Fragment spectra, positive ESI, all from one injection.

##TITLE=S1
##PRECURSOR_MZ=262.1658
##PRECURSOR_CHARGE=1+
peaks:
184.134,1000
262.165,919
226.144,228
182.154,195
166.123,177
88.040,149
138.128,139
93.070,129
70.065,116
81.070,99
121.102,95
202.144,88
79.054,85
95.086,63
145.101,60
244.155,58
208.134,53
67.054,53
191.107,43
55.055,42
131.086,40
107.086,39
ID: Composition C12H24NO5+; not identified further. Elutes at 217 s.
Annotated peaks: 262.165 = C12H24NO5+ precursor; 244.155 = C12H22NO4+ (H2O lost); 226.144 = C12H20NO3+ (2 H2O lost); 208.134 = C12H18NO2+ (3 H2O lost); 202.144 = C10H20NO3+ (C2H4O2 lost); 191.107 = C12H15O2+ (H9NO3 lost); 184.134 = C10H18NO2+ (C2H6O3 lost); 182.154 = C11H20NO+ (CH4O4 lost); 166.123 = C10H16NO+ (C2H8O4 lost); 145.101 = C11H13+; 138.128 = C9H16N+; 131.086 = C10H11+; 121.102 = C9H13+; 95.086 = C7H11+; 93.070 = C7H9+; 88.040 = C3H6NO2+; 81.070 = C6H9+; 79.054 = C6H7+; 70.065 = C4H8N+; 67.054 = C5H7+; 55.055 = C4H7+

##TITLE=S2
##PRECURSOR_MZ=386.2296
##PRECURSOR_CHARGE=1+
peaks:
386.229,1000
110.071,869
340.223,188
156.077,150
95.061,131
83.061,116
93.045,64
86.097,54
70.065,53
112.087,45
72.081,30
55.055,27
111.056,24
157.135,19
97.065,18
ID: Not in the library, but it fragments like a known compound (CCCCCC(C)NC(Cc1cnc[nH]1)C(=O)O) offset by +132.0423 = +C5H8O4. Likely C18H31N3O6, observed as [M+H]+. Treat the relationship as a lead only. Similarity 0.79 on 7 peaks. Elutes at 208 s.
Annotated peaks: 386.229 = C18H32N3O6+ precursor; 340.223 = C17H30N3O4+ (CH2O2 lost); 156.077 = C6H10N3O2+; 112.087 = C5H10N3+; 110.071 = C5H8N3+; 95.061 = C5H7N2+; 93.045 = C5H5N2+; 83.061 = C4H7N2+

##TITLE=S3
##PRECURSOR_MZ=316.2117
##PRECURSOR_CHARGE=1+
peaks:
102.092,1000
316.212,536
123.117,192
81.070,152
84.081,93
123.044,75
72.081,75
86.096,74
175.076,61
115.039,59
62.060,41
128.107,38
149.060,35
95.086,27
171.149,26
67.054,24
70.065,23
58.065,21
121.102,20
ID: Ion C16H30NO5+, likely [M+H]+ of C16H29NO5; structure open. Elutes at 221 s.
Annotated peaks: 316.212 = C16H30NO5+ precursor; 123.117 = C9H15+; 123.044 = C7H7O2+; 115.039 = C5H7O3+; 102.092 = C5H12NO+; 86.096 = C5H12N+; 84.081 = C5H10N+; 81.070 = C6H9+; 72.081 = C4H10N+; 62.060 = C2H8NO+
Chance of each structure for C16H29NO5 [M+H]+: COC(=O)CCC(=O)OCCN1C(C)(C)CC(O)CC1(C)C, p=10%; CC1(C)CC(OC(=O)CCCC(=O)O)CC(C)(C)N1CCO (in silico), p=4%; COC(=O)CCC(=O)OC1CC(C)(C)N(CCO)C(C)(C)C1 (in silico), p=4%; none of these, p=82%

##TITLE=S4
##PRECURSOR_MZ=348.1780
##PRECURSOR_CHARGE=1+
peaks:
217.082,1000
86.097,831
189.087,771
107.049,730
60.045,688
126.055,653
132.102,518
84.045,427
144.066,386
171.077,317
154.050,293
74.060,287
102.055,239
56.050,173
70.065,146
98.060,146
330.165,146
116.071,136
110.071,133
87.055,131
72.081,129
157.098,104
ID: Ion C14H26N3O7+, likely [M+H]+ of C14H25N3O7; structure open. Elutes at 193 s.
Annotated peaks: 217.082 = C8H13N2O5+; 189.087 = C7H13N2O4+; 171.077 = C7H11N2O3+; 157.098 = C7H13N2O2+; 154.050 = C7H8NO3+; 144.066 = C6H10NO3+; 132.102 = C6H14NO2+; 126.055 = C6H8NO2+; 116.071 = C5H10NO2+; 110.071 = C5H8N3+; 107.049 = C7H7O+; 102.055 = C4H8NO2+; 98.060 = C5H8NO+; 87.055 = C3H7N2O+; 86.097 = C5H12N+; 84.045 = C4H6NO+; 74.060 = C3H8NO+; 72.081 = C4H10N+; 70.065 = C4H8N+; 60.045 = C2H6NO+; 56.050 = C3H6N+

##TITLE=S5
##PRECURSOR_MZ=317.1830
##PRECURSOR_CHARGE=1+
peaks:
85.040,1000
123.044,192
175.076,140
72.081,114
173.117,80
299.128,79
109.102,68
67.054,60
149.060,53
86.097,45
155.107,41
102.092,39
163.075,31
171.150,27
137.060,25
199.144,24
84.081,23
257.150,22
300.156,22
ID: C13H25N4O5+ fits the precursor and fragments; [M+H]+ of C13H24N4O5. Structure not assigned. Elutes at 218 s.
Annotated peaks: 175.076 = C11H11O2+; 173.117 = C9H17O3+; 155.107 = C9H15O2+; 149.060 = C9H9O2+; 123.044 = C7H7O2+; 109.102 = C8H13+; 86.097 = C5H12N+; 85.040 = C3H5N2O+; 72.081 = C4H10N+; 67.054 = C5H7+

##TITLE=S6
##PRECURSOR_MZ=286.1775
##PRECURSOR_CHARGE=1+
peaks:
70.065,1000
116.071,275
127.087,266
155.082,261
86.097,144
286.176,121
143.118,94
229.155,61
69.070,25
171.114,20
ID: Ion C13H24N3O4+, likely [M+H]+ of C13H23N3O4; structure open. Elutes at 211 s.
Annotated peaks: 286.176 = C13H24N3O4+ precursor; 229.155 = C11H21N2O3+ (C2H3NO lost); 155.082 = C7H11N2O2+; 143.118 = C7H15N2O+; 127.087 = C6H11N2O+; 116.071 = C5H10NO2+; 86.097 = C5H12N+; 70.065 = C4H8N+
Chance of each structure for C13H23N3O4 [M+H]+: Gly-Pro-Ile, CCC(C)C(NC(=O)C1CCCN1C(=O)CN)C(=O)O, p=16%; Gly-Pro-Leu, CC(C)CC(NC(=O)C1CCCN1C(=O)CN)C(=O)O, p=10%; none of these, p=74%

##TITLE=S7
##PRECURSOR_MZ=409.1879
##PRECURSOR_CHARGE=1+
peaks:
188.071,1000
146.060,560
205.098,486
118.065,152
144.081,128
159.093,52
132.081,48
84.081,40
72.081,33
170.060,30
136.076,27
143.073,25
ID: Composition C22H25N4O4+; not identified further. Elutes at 186 s.
Annotated peaks: 205.098 = C11H13N2O2+; 188.071 = C11H10NO2+; 159.093 = C10H11N2+; 146.060 = C9H8NO+; 144.081 = C10H10N+; 132.081 = C9H10N+; 118.065 = C8H8N+
Chance of each structure for C11H12N2O2 [2M+H]+: Tryptophan, NC(Cc1c[nH]c2ccccc12)C(=O)O, p=30%; none of these, p=70%

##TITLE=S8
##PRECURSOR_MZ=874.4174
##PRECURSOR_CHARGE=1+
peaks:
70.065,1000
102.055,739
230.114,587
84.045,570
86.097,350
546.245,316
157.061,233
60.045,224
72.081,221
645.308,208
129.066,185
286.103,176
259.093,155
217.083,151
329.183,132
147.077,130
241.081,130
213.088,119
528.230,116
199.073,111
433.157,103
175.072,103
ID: Ion C36H60N9O16+, likely [M+H]+ of C36H59N9O16; structure open. Likely class: Carboxylic acids and derivatives. Elutes at 222 s.
Annotated peaks: 286.103 = C11H16N3O6+; 259.093 = C10H15N2O6+; 230.114 = C9H16N3O4+; 175.072 = C6H11N2O4+; 157.061 = C6H9N2O3+; 147.077 = C5H11N2O3+; 129.066 = C5H9N2O2+; 102.055 = C4H8NO2+; 86.097 = C5H12N+; 84.045 = C4H6NO+; 72.081 = C4H10N+; 70.065 = C4H8N+; 60.045 = C2H6NO+

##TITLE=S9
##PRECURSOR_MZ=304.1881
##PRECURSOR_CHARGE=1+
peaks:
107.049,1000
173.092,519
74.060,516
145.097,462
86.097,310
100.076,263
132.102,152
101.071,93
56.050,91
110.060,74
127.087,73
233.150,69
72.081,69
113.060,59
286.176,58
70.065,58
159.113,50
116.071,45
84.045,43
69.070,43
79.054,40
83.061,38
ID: Ion C13H26N3O5+, likely [M+H]+ of C13H25N3O5; structure open. Elutes at 198 s.
Annotated peaks: 286.176 = C13H24N3O4+ (H2O lost); 233.150 = C10H21N2O4+ (C3H5NO lost); 173.092 = C7H13N2O3+; 159.113 = C7H15N2O2+; 145.097 = C6H13N2O2+; 132.102 = C6H14NO2+; 127.087 = C6H11N2O+; 116.071 = C5H10NO2+; 113.060 = C6H9O2+; 110.060 = C6H8NO+; 107.049 = C7H7O+; 101.071 = C4H9N2O+; 100.076 = C5H10NO+; 86.097 = C5H12N+; 84.045 = C4H6NO+; 79.054 = C6H7+; 74.060 = C3H8NO+; 72.081 = C4H10N+; 70.065 = C4H8N+; 69.070 = C5H9+; 56.050 = C3H6N+

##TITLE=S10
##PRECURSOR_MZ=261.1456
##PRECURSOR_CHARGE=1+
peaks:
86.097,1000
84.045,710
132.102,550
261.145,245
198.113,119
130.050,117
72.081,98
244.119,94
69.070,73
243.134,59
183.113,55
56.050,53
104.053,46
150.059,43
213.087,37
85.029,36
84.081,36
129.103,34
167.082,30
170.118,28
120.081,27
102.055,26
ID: Level 3: C11H20N2O5 | [M+H]+ | gamma-Glutamylleucine or isomer | CC(C)CC(N=C(O)CCC(N)C(=O)O)C(=O)O. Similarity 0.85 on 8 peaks. Elutes at 198 s.
Annotated peaks: 261.145 = C11H21N2O5+ precursor; 244.119 = C11H18NO5+ (NH3 lost); 243.134 = C11H19N2O4+ (H2O lost); 198.113 = C10H16NO3+ (CH5NO2 lost); 170.118 = C9H16NO2+ (C2H5NO3 lost); 132.102 = C6H14NO2+; 130.050 = C5H8NO3+; 102.055 = C4H8NO2+; 86.097 = C5H12N+; 84.045 = C4H6NO+; 56.050 = C3H6N+

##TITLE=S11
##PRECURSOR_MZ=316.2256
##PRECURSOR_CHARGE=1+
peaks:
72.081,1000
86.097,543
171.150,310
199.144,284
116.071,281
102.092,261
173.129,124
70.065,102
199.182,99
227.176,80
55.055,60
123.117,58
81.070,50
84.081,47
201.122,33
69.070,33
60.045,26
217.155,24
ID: Ion C15H30N3O4+, likely [M+H]+ of C15H29N3O4; structure open. Elutes at 218 s.
Annotated peaks: 227.176 = C12H23N2O2+ (C3H7NO2 lost); 199.182 = C11H23N2O+; 199.144 = C10H19N2O2+; 173.129 = C8H17N2O2+; 171.150 = C9H19N2O+; 123.117 = C9H15+; 116.071 = C5H10NO2+; 102.092 = C5H12NO+; 86.097 = C5H12N+; 84.081 = C5H10N+; 81.070 = C6H9+; 72.081 = C4H10N+; 70.065 = C4H8N+; 55.055 = C4H7+

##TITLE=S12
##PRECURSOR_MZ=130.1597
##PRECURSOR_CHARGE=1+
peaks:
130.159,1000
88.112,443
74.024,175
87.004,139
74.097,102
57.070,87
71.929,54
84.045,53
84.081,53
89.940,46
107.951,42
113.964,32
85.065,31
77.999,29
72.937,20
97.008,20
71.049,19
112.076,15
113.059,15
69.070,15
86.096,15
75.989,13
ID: Composition C8H20N+; not identified further. Elutes at 213 s.
Annotated peaks: 130.159 = C8H20N+ precursor; 88.112 = C5H14N+ (C3H6 lost); 74.097 = C4H12N+ (C4H8 lost); 57.070 = C4H9+ (C4H11N lost)

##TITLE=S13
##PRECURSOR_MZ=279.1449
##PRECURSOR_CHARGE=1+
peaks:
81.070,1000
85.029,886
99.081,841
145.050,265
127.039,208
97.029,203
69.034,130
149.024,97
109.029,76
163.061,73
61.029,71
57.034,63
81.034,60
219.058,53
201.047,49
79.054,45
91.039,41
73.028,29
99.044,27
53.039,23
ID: Ion C12H23O7+, likely [M+H]+ of C12H22O7; structure open. Elutes at 196 s.
Annotated peaks: 163.061 = C6H11O5+; 149.024 = C8H5O3+; 145.050 = C6H9O4+; 127.039 = C6H7O3+; 109.029 = C6H5O2+; 99.081 = C6H11O+; 97.029 = C5H5O2+; 91.039 = C3H7O3+; 85.029 = C4H5O2+; 81.070 = C6H9+; 81.034 = C5H5O+; 79.054 = C6H7+; 69.034 = C4H5O+; 61.029 = C2H5O2+; 57.034 = C3H5O+
Chance of each structure for C12H22O7 [M+H]+: OCC1OC(OC2CCC(O)CC2)C(O)C(O)C1O, p=14%; OCC1OC(OC2CCCCC2O)C(O)C(O)C1O (in silico), p=9%; none of these, p=77%

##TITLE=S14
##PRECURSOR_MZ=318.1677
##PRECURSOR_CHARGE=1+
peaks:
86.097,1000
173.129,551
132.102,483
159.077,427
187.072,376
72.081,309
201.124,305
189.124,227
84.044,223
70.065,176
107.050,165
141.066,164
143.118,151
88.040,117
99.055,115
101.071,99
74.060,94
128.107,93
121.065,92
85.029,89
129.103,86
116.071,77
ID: Ion C13H24N3O6+, likely [M+H]+ of C13H23N3O6; structure open. Elutes at 198 s.
Annotated peaks: 201.124 = C9H17N2O3+; 189.124 = C8H17N2O3+; 187.072 = C7H11N2O4+; 173.129 = C8H17N2O2+; 159.077 = C6H11N2O3+; 143.118 = C7H15N2O+; 141.066 = C6H9N2O2+; 132.102 = C6H14NO2+; 129.103 = C6H13N2O+; 128.107 = C7H14NO+; 121.065 = C8H9O+; 116.071 = C5H10NO2+; 107.050 = C7H7O+; 101.071 = C4H9N2O+; 99.055 = C4H7N2O+; 88.040 = C3H6NO2+; 86.097 = C5H12N+; 85.029 = C4H5O2+; 84.044 = C4H6NO+; 74.060 = C3H8NO+; 72.081 = C4H10N+; 70.065 = C4H8N+

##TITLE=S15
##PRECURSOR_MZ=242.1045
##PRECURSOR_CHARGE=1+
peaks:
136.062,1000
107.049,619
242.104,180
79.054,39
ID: Ion C12H12N5O+, likely [M+H]+ of C12H11N5O; structure open. Likely class: Imidazopyrimidines. Elutes at 191 s.
Annotated peaks: 242.104 = C12H12N5O+ precursor; 136.062 = C5H6N5+; 107.049 = C7H7O+

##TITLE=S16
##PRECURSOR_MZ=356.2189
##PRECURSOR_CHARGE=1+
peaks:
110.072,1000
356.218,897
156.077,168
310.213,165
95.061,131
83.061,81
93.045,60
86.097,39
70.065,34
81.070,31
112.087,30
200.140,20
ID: Ion C17H30N3O5+, likely [M+H]+ of C17H29N3O5; structure open. Elutes at 208 s.
Annotated peaks: 356.218 = C17H30N3O5+ precursor; 310.213 = C16H28N3O3+ (CH2O2 lost); 156.077 = C6H10N3O2+; 110.072 = C5H8N3+; 95.061 = C5H7N2+; 93.045 = C5H5N2+; 83.061 = C4H7N2+

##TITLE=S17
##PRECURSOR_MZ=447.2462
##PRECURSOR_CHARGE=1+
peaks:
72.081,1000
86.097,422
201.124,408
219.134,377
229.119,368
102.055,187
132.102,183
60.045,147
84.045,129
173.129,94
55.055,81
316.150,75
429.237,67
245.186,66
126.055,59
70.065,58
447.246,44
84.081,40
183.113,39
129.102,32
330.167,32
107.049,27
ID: Ion C19H35N4O8+, likely [M+H]+ of C19H34N4O8; structure open. Elutes at 216 s.
Annotated peaks: 447.246 = C19H35N4O8+ precursor; 429.237 = C19H33N4O7+ (H2O lost); 316.150 = C13H22N3O6+; 245.186 = C12H25N2O3+; 229.119 = C10H17N2O4+; 219.134 = C9H19N2O4+; 201.124 = C9H17N2O3+; 173.129 = C8H17N2O2+; 132.102 = C6H14NO2+; 126.055 = C6H8NO2+; 102.055 = C4H8NO2+; 86.097 = C5H12N+; 84.081 = C5H10N+; 84.045 = C4H6NO+; 72.081 = C4H10N+; 70.065 = C4H8N+; 60.045 = C2H6NO+; 55.055 = C4H7+
Chance of each structure for C19H34N4O8 [M+H]+: CC(C)CC(NC(=O)C(CO)NC(=O)C(CCC(=O)O)NC(=O)C(N)C(C)C)C(=O)O (in silico), p=19%; none of these, p=81%

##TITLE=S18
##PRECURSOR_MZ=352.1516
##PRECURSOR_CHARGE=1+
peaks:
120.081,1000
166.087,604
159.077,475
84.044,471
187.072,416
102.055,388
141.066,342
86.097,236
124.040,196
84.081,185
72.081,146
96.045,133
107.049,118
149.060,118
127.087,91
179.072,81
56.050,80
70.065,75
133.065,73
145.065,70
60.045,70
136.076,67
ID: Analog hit: Glu-Val-Phe | CC(C)C(NC(=O)C(N)CCC(=O)O)C(=O)NC(Cc1ccccc1)C(=O)O | [M+H]+ | delta -42.0470 | -C3H6. Likely C16H21N3O6, observed as [M+H]+. The link is tentative. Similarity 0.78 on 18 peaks. Elutes at 204 s.
Annotated peaks: 187.072 = C7H11N2O4+; 166.087 = C9H12NO2+; 159.077 = C6H11N2O3+; 149.060 = C9H9O2+; 141.066 = C6H9N2O2+; 136.076 = C8H10NO+; 133.065 = C9H9O+; 124.040 = C6H6NO2+; 120.081 = C8H10N+; 102.055 = C4H8NO2+; 96.045 = C5H6NO+; 86.097 = C5H12N+; 84.081 = C5H10N+; 84.044 = C4H6NO+; 72.081 = C4H10N+; 70.065 = C4H8N+; 60.045 = C2H6NO+; 56.050 = C3H6N+

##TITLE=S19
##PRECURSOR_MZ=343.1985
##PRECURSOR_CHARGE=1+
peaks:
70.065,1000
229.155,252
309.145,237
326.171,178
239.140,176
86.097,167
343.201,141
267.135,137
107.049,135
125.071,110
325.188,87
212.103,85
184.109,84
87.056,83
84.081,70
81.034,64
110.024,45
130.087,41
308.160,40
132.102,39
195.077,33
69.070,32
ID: Composition C15H27N4O5+; not identified further. Elutes at 197 s.
Annotated peaks: 343.201 = C15H27N4O5+ precursor; 326.171 = C15H24N3O5+ (NH3 lost); 325.188 = C15H25N4O4+ (H2O lost); 308.160 = C15H22N3O4+ (H2O + NH3 lost); 267.135 = C13H19N2O4+ (C2H8N2O lost); 239.140 = C12H19N2O3+; 229.155 = C11H21N2O3+; 212.103 = C9H14N3O3+; 184.109 = C8H14N3O2+; 130.087 = C6H12NO2+; 125.071 = C6H9N2O+; 110.024 = C5H4NO2+; 107.049 = C7H7O+; 87.056 = C3H7N2O+; 86.097 = C5H12N+; 84.081 = C5H10N+; 81.034 = C5H5O+; 70.065 = C4H8N+

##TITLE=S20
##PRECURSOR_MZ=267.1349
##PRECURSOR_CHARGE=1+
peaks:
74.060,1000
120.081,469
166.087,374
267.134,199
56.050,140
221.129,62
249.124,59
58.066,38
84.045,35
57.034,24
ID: Neutral formula C13H18N2O4 ([M+H]+); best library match H-Thr-Phe-OH, SMILES CC(O)C(N)C(=O)NC(Cc1ccccc1)C(=O)O. Isomers are not excluded. Elutes at 197 s.
Annotated peaks: 267.134 = C13H19N2O4+ precursor; 249.124 = C13H17N2O3+ (H2O lost); 221.129 = C12H17N2O2+ (CH2O2 lost); 166.087 = C9H12NO2+; 120.081 = C8H10N+ phenylalanine immonium; 84.045 = C4H6NO+; 74.060 = C3H8NO+; 58.066 = C3H8N+; 57.034 = C3H5O+; 56.050 = C3H6N+

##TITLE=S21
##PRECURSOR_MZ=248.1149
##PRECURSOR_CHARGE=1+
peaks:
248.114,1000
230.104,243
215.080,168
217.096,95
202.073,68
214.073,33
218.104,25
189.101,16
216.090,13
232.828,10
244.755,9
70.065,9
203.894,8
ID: Ion C11H14N5O2+, likely [M+H]+ of C11H13N5O2; structure open. Elutes at 184 s.
Annotated peaks: 248.114 = C11H14N5O2+ precursor; 230.104 = C11H12N5O+ (H2O lost); 218.104 = C10H12N5O+ (CH2O lost); 217.096 = C10H11N5O+•; 215.080 = C10H9N5O+•; 214.073 = C10H8N5O+ (CH6O lost); 202.073 = C9H8N5O+ (C2H6O lost)
Chance of each structure for C11H13N5O2 [M+H]+: CC(CO)c1cn2c3nc[nH]c3c(=O)n(C)c2n1 (in silico), p=17%; none of these, p=83%

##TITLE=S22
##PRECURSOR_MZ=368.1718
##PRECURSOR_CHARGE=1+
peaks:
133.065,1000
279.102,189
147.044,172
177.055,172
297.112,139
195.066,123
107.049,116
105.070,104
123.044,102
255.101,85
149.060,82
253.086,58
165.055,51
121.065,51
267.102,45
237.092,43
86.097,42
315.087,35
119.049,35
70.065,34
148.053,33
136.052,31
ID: Ion C18H26NO7+, likely [M+NH4]+ of C18H22O7; structure open. Elutes at 216 s.
Annotated peaks: 297.112 = C18H17O4+ (H9NO3 lost); 279.102 = C18H15O3+ (H11NO4 lost); 267.102 = C17H15O3+; 255.101 = C16H15O3+; 253.086 = C16H13O3+; 237.092 = C16H13O2+; 195.066 = C10H11O4+; 177.055 = C10H9O3+; 165.055 = C9H9O3+; 149.060 = C9H9O2+; 147.044 = C9H7O2+; 133.065 = C9H9O+; 123.044 = C7H7O2+; 121.065 = C8H9O+; 107.049 = C7H7O+; 105.070 = C8H9+
Chance of each structure for C18H22O7 [M+NH4]+: Oc1ccc(C(O)C(O)COCC(O)C(O)c2ccc(O)cc2)cc1, p=21%; OCC(O)C(O)c1ccc(OC(CO)C(O)c2ccccc2)c(O)c1 (in silico), p=3%; none of these, p=76%

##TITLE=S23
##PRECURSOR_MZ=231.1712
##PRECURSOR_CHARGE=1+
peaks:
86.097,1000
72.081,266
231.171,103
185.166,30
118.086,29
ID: Composition C11H23N2O3+; not identified further. Elutes at 198 s.
Annotated peaks: 231.171 = C11H23N2O3+ precursor; 86.097 = C5H12N+; 72.081 = C4H10N+

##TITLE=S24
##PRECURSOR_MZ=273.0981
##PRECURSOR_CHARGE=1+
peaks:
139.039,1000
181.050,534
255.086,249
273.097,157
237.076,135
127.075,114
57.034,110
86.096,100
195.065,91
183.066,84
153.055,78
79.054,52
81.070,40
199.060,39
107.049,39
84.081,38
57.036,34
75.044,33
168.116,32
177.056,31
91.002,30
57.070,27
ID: Level 4: C12H16O7 | [M+H]+. Elutes at 217 s.
Annotated peaks: 273.097 = C12H17O7+ precursor; 255.086 = C12H15O6+ (H2O lost); 237.076 = C12H13O5+ (2 H2O lost); 195.065 = C10H11O4+ (C2H6O3 lost); 183.066 = C9H11O4+ (C3H6O3 lost); 181.050 = C9H9O4+ (C3H8O3 lost); 153.055 = C8H9O3+; 139.039 = C7H7O3+; 127.075 = C7H11O2+; 79.054 = C6H7+; 57.034 = C3H5O+

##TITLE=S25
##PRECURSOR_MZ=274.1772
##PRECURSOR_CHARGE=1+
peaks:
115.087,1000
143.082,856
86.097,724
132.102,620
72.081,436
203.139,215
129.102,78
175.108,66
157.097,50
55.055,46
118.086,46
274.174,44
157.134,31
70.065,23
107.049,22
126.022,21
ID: Ion C12H24N3O4+, likely [M+H]+ of C12H23N3O4; structure open. Elutes at 201 s.
Annotated peaks: 274.174 = C12H24N3O4+ precursor; 203.139 = C9H19N2O3+ (C3H5NO lost); 175.108 = C7H15N2O3+ (C5H9NO lost); 157.097 = C7H13N2O2+; 143.082 = C6H11N2O2+; 132.102 = C6H14NO2+; 129.102 = C6H13N2O+; 118.086 = C5H12NO2+; 115.087 = C5H11N2O+; 86.097 = C5H12N+; 72.081 = C4H10N+; 55.055 = C4H7+

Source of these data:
Sample origin: Mus musculus
Acquired on: Q Exactive
Project: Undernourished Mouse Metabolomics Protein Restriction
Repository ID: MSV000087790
